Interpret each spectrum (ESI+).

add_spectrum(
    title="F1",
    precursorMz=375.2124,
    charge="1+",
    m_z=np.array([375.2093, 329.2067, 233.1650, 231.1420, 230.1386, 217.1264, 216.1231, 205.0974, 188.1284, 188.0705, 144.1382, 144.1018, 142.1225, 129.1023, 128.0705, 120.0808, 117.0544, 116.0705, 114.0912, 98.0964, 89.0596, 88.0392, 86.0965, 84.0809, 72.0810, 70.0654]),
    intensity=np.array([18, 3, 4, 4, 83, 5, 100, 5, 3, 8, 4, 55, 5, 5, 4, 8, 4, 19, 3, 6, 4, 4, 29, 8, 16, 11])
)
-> C17H31N2O7+; most likely C17H30N2O7 as [M+H]+. No structure assigned. Retention time: 176 s.
Peak formulas, by exact mass: m/z 70.0654 C4H8N+; m/z 72.0810 C4H10N+; m/z 84.0809 C5H10N+; m/z 86.0965 C5H12N+; m/z 89.0596 C4H9O2+; m/z 98.0964 C6H12N+; m/z 116.0705 C5H10NO2+; m/z 117.0544 C5H9O3+; m/z 120.0808 C8H10N+; m/z 129.1023 C6H13N2O+; m/z 142.1225 C8H16NO+; m/z 144.1018 C7H14NO2+; m/z 188.0705 C11H10NO2+; m/z 205.0974 C11H13N2O2+; m/z 216.1231 C10H18NO4+; m/z 230.1386 C11H20NO4+; m/z 375.2093 C17H31N2O7+ (precursor)

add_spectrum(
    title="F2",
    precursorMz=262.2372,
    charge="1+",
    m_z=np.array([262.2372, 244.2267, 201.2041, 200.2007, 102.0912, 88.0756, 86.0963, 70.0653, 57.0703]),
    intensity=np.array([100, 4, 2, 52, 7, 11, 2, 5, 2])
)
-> Composition C14H32NO3+; not identified further. Class: Organonitrogen compounds. Retention time: 216 s.
Peak formulas, by exact mass: m/z 70.0653 C4H8N+; m/z 86.0963 C5H12N+; m/z 88.0756 C4H10NO+; m/z 102.0912 C5H12NO+; m/z 200.2007 C12H26NO+ (loss of C2H6O2); m/z 244.2267 C14H30NO2+ (loss of H2O); m/z 262.2372 C14H32NO3+ (precursor)

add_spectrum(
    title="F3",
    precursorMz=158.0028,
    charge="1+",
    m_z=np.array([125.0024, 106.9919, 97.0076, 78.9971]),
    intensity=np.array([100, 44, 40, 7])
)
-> Not annotated. Retention time: 185 s.

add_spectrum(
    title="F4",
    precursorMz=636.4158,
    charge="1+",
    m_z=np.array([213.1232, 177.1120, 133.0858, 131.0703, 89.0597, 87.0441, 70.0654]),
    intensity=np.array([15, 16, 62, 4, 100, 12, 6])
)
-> C28H62NO14+; most likely C28H58O14 as [M+NH4]+. No structure assigned. Class: Organooxygen compounds. Retention time: 182 s.
Peak formulas, by exact mass: m/z 87.0441 C4H7O2+; m/z 89.0597 C4H9O2+; m/z 131.0703 C6H11O3+; m/z 177.1120 C8H17O4+
Possible structures for C28H58O14 [M+NH4]+ (probability): CCOCCOCCOCCOCCOCCOCCOCCOCCOCCOCCOCCOCCOCCO (19%); OCCOCCOCCOCCOCCOCCOCCCCOCCOCCOCCOCCOCCOCCO (in silico) (13%); none of these (68%)

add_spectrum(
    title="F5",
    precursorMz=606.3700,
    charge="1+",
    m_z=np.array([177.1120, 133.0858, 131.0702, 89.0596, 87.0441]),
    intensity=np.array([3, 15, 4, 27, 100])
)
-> C26H56NO14+; most likely C26H52O14 as [M+NH4]+. No structure assigned. Class: Carboxylic acids and derivatives. Retention time: 201 s.
Peak formulas, by exact mass: m/z 87.0441 C4H7O2+; m/z 89.0596 C4H9O2+; m/z 131.0702 C6H11O3+
Possible structures for C26H52O14 [M+NH4]+ (probability): CC(=O)OCCOCCOCCOCCOCCOCCOCCOCCOCCOCCOCCOCCO (in silico) (23%); none of these (77%)

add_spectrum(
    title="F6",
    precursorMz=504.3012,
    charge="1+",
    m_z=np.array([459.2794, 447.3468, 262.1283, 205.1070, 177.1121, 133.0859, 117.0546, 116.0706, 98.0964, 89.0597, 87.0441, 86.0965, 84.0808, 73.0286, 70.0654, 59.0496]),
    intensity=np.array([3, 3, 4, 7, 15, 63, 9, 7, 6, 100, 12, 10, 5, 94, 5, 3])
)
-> C21H46NO12+; most likely C21H42O12 as [M+NH4]+. No structure assigned. Class: Carboxylic acids and derivatives. Retention time: 184 s.
Peak formulas, by exact mass: m/z 73.0286 C3H5O2+; m/z 87.0441 C4H7O2+; m/z 89.0597 C4H9O2+; m/z 117.0546 C5H9O3+; m/z 177.1121 C8H17O4+; m/z 205.1070 C9H17O5+; m/z 262.1283 C11H20NO6+

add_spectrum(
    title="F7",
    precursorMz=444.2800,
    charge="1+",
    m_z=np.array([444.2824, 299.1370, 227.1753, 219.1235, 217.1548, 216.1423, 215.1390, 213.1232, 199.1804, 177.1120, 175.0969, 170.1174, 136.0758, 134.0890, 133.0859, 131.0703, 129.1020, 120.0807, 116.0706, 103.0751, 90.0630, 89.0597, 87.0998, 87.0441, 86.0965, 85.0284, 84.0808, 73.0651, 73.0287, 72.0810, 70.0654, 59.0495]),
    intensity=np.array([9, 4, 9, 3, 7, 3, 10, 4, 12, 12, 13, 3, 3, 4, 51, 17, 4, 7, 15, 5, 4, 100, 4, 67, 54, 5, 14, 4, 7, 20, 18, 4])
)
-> Composition C19H42NO10+; not identified further. Retention time: 185 s.
Peak formulas, by exact mass: m/z 59.0495 C3H7O+; m/z 73.0287 C3H5O2+; m/z 85.0284 C4H5O2+; m/z 87.0441 C4H7O2+; m/z 89.0597 C4H9O2+; m/z 103.0751 C5H11O2+; m/z 131.0703 C6H11O3+; m/z 175.0969 C8H15O4+; m/z 177.1120 C8H17O4+; m/z 444.2824 C19H42NO10+ (precursor)

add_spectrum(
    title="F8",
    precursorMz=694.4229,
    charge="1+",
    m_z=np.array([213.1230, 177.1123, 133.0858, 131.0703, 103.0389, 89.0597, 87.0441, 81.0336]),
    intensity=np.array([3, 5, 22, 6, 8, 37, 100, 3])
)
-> C30H64NO16+; most likely C30H60O16 as [M+NH4]+. No structure assigned. Class: Organooxygen compounds. Retention time: 211 s.
Peak formulas, by exact mass: m/z 87.0441 C4H7O2+; m/z 89.0597 C4H9O2+; m/z 103.0389 C4H7O3+; m/z 131.0703 C6H11O3+; m/z 177.1123 C8H17O4+
Possible structures for C30H60O16 [M+NH4]+ (probability): CC(=O)OCCOCCOCCOCCOCCOCCOCCOCCOCCOCCOCCOCCOCCOCCO (in silico) (18%); none of these (82%)

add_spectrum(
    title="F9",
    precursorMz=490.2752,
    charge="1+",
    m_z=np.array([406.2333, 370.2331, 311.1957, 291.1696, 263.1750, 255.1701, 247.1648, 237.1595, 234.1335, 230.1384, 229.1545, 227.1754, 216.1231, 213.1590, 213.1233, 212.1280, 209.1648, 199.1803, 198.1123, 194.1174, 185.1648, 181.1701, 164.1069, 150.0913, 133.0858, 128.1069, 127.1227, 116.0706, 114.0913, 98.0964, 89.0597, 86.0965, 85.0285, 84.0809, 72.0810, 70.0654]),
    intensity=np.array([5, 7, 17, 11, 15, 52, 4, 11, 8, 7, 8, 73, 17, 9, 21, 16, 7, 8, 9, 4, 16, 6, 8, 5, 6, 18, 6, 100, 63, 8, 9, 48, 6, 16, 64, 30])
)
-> C22H40N3O9+; most likely C22H39N3O9 as [M+H]+. No structure assigned. Class: Carboxylic acids and derivatives. Retention time: 179 s.
Peak formulas, by exact mass: m/z 70.0654 C4H8N+; m/z 72.0810 C4H10N+; m/z 84.0809 C5H10N+; m/z 85.0285 C4H5O2+; m/z 86.0965 C5H12N+; m/z 89.0597 C4H9O2+; m/z 98.0964 C6H12N+; m/z 114.0913 C6H12NO+; m/z 116.0706 C5H10NO2+; m/z 127.1227 C7H15N2+; m/z 128.1069 C7H14NO+; m/z 150.0913 C9H12NO+; m/z 164.1069 C10H14NO+; m/z 181.1701 C11H21N2+; m/z 185.1648 C10H21N2O+; m/z 194.1174 C11H16NO2+; m/z 198.1123 C10H16NO3+; m/z 199.1803 C11H23N2O+; m/z 209.1648 C12H21N2O+; m/z 212.1280 C11H18NO3+; m/z 213.1233 C10H17N2O3+; m/z 213.1590 C11H21N2O2+; m/z 216.1231 C10H18NO4+; m/z 227.1754 C12H23N2O2+; m/z 229.1545 C11H21N2O3+; m/z 230.1384 C11H20NO4+; m/z 234.1335 C10H20NO5+; m/z 237.1595 C13H21N2O2+; m/z 247.1648 C11H23N2O4+; m/z 255.1701 C13H23N2O3+; m/z 263.1750 C15H23N2O2+; m/z 311.1957 C16H27N2O4+; m/z 370.2331 C18H32N3O5+; m/z 406.2333 C21H32N3O5+ (loss of CH8O4)

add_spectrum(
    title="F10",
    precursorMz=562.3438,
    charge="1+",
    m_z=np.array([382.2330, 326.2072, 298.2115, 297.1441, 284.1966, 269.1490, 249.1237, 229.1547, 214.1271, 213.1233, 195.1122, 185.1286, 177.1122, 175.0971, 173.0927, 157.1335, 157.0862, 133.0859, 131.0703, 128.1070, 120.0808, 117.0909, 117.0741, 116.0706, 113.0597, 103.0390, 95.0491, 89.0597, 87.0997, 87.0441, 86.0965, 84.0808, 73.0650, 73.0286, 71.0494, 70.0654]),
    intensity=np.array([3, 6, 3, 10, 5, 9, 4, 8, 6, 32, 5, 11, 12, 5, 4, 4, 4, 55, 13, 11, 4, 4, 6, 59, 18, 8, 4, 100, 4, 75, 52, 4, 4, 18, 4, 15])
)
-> Composition C24H52NO13+; not identified further. Retention time: 190 s.
Peak formulas, by exact mass: m/z 73.0286 C3H5O2+; m/z 87.0441 C4H7O2+; m/z 89.0597 C4H9O2+; m/z 103.0390 C4H7O3+; m/z 113.0597 C6H9O2+; m/z 131.0703 C6H11O3+; m/z 175.0971 C8H15O4+; m/z 177.1122 C8H17O4+

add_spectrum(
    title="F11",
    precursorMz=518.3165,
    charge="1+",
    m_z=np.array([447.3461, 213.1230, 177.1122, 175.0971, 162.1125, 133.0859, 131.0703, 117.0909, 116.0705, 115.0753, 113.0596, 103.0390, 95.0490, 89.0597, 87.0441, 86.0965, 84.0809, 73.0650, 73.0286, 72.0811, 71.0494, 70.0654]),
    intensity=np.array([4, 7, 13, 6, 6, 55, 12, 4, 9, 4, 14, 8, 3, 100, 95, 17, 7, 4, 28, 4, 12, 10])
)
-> C22H48NO12+; most likely C22H44O12 as [M+NH4]+. No structure assigned. Retention time: 185 s.
Peak formulas, by exact mass: m/z 71.0494 C4H7O+; m/z 73.0286 C3H5O2+; m/z 87.0441 C4H7O2+; m/z 89.0597 C4H9O2+; m/z 103.0390 C4H7O3+; m/z 113.0596 C6H9O2+; m/z 117.0909 C6H13O2+; m/z 131.0703 C6H11O3+; m/z 162.1125 C7H16NO3+; m/z 175.0971 C8H15O4+; m/z 177.1122 C8H17O4+
Possible structures (probability): COC(=O)CCOCCOCCOCCOCCOCCOCCOCCOCCOCCO as [M+NH4]+ (10%); OCCOCCOCCOCCOCCOC=COCCOCCOCCOCCOCCO as [M+NH4]+ (in silico) (7%); NOCCOCCOCCOCCOCCOCCOCCOCCOCCOCCOCCO as [M+H]+ (3%); none of these (80%)

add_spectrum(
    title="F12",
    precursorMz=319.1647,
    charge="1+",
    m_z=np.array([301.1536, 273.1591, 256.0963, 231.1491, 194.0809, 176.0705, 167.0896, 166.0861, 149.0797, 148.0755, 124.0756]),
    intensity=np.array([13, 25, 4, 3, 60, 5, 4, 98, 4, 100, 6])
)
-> C17H23N2O4+; most likely C17H22N2O4 as [M+H]+. No structure assigned. Retention time: 216 s.
Peak formulas, by exact mass: m/z 124.0756 C7H10NO+; m/z 148.0755 C9H10NO+; m/z 166.0861 C9H12NO2+; m/z 176.0705 C10H10NO2+; m/z 194.0809 C10H12NO3+; m/z 256.0963 C15H14NO3+ (loss of C2H9NO); m/z 273.1591 C16H21N2O2+ (loss of CH2O2); m/z 301.1536 C17H21N2O3+ (loss of H2O)

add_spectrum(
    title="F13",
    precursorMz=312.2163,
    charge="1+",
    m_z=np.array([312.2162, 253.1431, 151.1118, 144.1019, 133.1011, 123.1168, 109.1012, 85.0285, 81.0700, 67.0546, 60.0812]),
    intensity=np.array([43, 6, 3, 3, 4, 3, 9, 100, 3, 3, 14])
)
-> [M+H]+ of CAR 10:2, C17H29NO4 (rule-based lipid annotation). Retention time: 190 s.
Peak formulas, by exact mass: m/z 60.0812 C3H10N+; m/z 85.0285 C4H5O2+; m/z 109.1012 C8H13+; m/z 253.1431 C14H21O4+ (loss of C3H9N); m/z 312.2162 C17H30NO4+ (precursor)

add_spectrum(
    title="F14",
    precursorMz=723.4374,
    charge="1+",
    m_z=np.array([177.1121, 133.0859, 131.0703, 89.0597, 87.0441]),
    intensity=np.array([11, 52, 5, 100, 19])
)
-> HO-PEG16-OH, OCCOCCOCCOCCOCCOCCOCCOCCOCCOCCOCCOCCOCCOCCOCCOCCO; C32H66O17, [M+H]+. No standard was run. Class: Organooxygen compounds. Retention time: 196 s.
Peak formulas, by exact mass: m/z 87.0441 C4H7O2+; m/z 89.0597 C4H9O2+; m/z 131.0703 C6H11O3+; m/z 177.1121 C8H17O4+
Possible structures for C32H66O17 [M+H]+ (probability): HO-PEG16-OH, OCCOCCOCCOCCOCCOCCOCCOCCOCCOCCOCCOCCOCCOCCOCCOCCO (95%); none of these (5%)

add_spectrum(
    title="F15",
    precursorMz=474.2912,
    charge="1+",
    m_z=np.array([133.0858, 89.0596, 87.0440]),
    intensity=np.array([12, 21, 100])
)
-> C20H44NO11+; most likely C20H40O11 as [M+NH4]+. No structure assigned. Class: Organooxygen compounds. Retention time: 184 s.
Peak formulas, by exact mass: m/z 87.0440 C4H7O2+; m/z 89.0596 C4H9O2+
Possible structures for C20H40O11 [M+NH4]+ (probability): CC(=O)OCCOCCOCCOCCOCCOCCOCCOCCOCCO (in silico) (23%); none of these (77%)

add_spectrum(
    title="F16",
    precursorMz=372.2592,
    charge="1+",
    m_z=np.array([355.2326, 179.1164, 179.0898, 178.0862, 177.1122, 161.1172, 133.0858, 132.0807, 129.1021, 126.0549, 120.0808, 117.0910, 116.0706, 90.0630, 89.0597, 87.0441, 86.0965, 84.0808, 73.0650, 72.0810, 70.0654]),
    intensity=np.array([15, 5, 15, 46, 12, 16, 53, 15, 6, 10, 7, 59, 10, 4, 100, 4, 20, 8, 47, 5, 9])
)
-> Composition C16H38NO8+; not identified further. Class: Organooxygen compounds. Retention time: 175 s.
Peak formulas, by exact mass: m/z 73.0650 C4H9O+; m/z 89.0597 C4H9O2+; m/z 117.0910 C6H13O2+; m/z 161.1172 C8H17O3+; m/z 177.1122 C8H17O4+; m/z 178.0862 C10H12NO2+; m/z 355.2326 C16H35O8+ (loss of NH3)

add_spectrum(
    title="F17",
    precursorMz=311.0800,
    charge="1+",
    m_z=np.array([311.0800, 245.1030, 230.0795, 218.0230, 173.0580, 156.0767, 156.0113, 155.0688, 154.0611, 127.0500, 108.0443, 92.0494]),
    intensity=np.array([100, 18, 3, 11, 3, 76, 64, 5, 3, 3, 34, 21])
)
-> Sulfadimethoxine, C12H14N4O4S, [M+H]+, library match (level 2). SMILES COc1cc(NS(=O)(=O)c2ccc(N)cc2)nc(OC)n1 The isomer Sulfadoxine (COc1ncnc(NS(=O)(=O)c2ccc(N)cc2)c1OC) fits about as well. Compound class: Benzene and substituted derivatives. Retention time: 215 s.
Peak formulas, by exact mass: m/z 92.0494 C6H6N+; m/z 108.0443 C6H6NO+; m/z 127.0500 C5H7N2O2+; m/z 154.0611 C6H8N3O2+; m/z 156.0113 C6H6NO2S+; m/z 156.0767 C6H10N3O2+; m/z 218.0230 C6H8N3O4S+ (loss of C6H7N); m/z 245.1030 C12H13N4O2+ (loss of H2O2S); m/z 311.0800 C12H15N4O4S+ (precursor)

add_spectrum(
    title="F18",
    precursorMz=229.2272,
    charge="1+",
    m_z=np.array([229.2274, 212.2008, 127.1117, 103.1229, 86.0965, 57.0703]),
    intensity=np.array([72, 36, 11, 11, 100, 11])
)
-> C13H28N2O, [M+H]+, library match (level 2). SMILES CCCCCCCC(=O)NCCCCCN. Retention time: 217 s.
Peak formulas, by exact mass: m/z 57.0703 C4H9+; m/z 86.0965 C5H12N+; m/z 103.1229 C5H15N2+; m/z 127.1117 C8H15O+; m/z 212.2008 C13H26NO+ (loss of NH3); m/z 229.2274 C13H29N2O+ (precursor)

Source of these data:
Organism: Homo sapiens
MS platform: Q Exactive
Study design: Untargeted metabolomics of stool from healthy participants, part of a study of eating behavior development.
Method: C18 RP-UHPLC, Q Exactive, positive mode
Extract: ethanol-water (9:1)
Clinical group: healthy
Material: stool
Data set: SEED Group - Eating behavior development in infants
Tags: Metabolomics
